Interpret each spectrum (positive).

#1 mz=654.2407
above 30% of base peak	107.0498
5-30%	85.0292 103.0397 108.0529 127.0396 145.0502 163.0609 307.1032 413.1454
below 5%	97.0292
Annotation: C30H40NO15+; most likely C30H36O15 as [M+NH4]+. No structure assigned. Observed at 12.5 min.
Peak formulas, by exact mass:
  85.0292 C4H5O2+
  103.0397 C4H7O3+
  107.0498 C7H7O+
  127.0396 C6H7O3+
  145.0502 C6H9O4+
  163.0609 C6H11O5+
  307.1032 C12H19O9+
  413.1454 C19H25O10+

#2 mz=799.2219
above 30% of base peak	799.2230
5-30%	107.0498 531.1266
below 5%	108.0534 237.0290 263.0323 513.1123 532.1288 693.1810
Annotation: Not annotated. Observed at 12.6 min.

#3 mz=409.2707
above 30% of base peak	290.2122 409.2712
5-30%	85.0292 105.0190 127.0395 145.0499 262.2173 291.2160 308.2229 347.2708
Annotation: C22H37N2O5+; most likely C22H36N2O5 as [M+H]+. No structure assigned. Observed at 12.5 min.
Peak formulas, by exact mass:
  85.0292 C4H5O2+
  105.0190 C3H5O4+
  127.0395 C6H7O3+
  145.0499 C6H9O4+
  262.2173 C17H28NO+
  290.2122 C18H28NO2+
  308.2229 C18H30NO3+
  347.2708 C21H35N2O2+ loss of CH2O3
  409.2712 precursor

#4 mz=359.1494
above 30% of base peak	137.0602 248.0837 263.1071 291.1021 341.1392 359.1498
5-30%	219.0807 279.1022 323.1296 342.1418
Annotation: C20H23O6+; most likely C20H22O6 as [M+H]+. No structure assigned. Observed at 12.6 min.
Peak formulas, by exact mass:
  137.0602 C8H9O2+
  248.0837 C17H12O2+•
  263.1071 C18H15O2+ loss of C2H8O4
  279.1022 C18H15O3+ loss of C2H8O3
  323.1296 C20H19O4+ loss of 2 H2O
  341.1392 C20H21O5+ loss of H2O
  359.1498 precursor

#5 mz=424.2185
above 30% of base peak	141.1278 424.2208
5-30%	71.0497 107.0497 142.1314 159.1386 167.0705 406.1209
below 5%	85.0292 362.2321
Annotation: C18H34NO10+; most likely C18H30O10 as [M+NH4]+. No structure assigned. Observed at 12.5 min.
Peak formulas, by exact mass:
  71.0497 C4H7O+
  107.0497 C7H7O+
  141.1278 C9H17O+
  159.1386 C9H19O2+
  167.0705 C9H11O3+
  424.2208 precursor

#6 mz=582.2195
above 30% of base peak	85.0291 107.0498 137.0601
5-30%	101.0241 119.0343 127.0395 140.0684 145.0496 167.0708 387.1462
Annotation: C27H36NO13+; most likely C27H32O13 as [M+NH4]+. No structure assigned. Observed at 12.5 min.
Peak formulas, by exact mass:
  85.0291 C4H5O2+
  101.0241 C4H5O3+
  107.0498 C7H7O+
  119.0343 C4H7O4+
  127.0395 C6H7O3+
  137.0601 C8H9O2+
  145.0496 C6H9O4+
  167.0708 C9H11O3+
  387.1462 C21H23O7+

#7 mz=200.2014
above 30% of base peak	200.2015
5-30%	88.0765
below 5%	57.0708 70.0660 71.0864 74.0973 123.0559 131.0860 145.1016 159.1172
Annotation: C12H26NO+; most likely C12H25NO as [M+H]+. No structure assigned. Observed at 12.5 min.
Peak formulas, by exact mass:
  57.0708 C4H9+
  70.0660 C4H8N+
  71.0864 C5H11+
  74.0973 C4H12N+
  88.0765 C4H10NO+
  200.2015 precursor
Chance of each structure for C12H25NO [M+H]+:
  Dodecanamide, CCCCCCCCCCCC(N)=O, p=0.32
  4-(5-methylheptyl)morpholine, CCC(C)CCCCN1CCOCC1, p=0.07
  4-octylmorpholine, CCCCCCCCN1CCOCC1, p=0.03
  something else, p=0.58

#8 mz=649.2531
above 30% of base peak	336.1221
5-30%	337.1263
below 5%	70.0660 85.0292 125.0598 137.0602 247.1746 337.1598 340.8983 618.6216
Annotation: The ion is C36H38N2NaO8+. This ion alone may not settle the call. Observed at 12.6 min.
Peak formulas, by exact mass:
  336.1221 C18H19NNaO4+

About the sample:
Source: Cyrtopodium glutiniferum
Mass spectrometer: Q Exactive Plus
Preparation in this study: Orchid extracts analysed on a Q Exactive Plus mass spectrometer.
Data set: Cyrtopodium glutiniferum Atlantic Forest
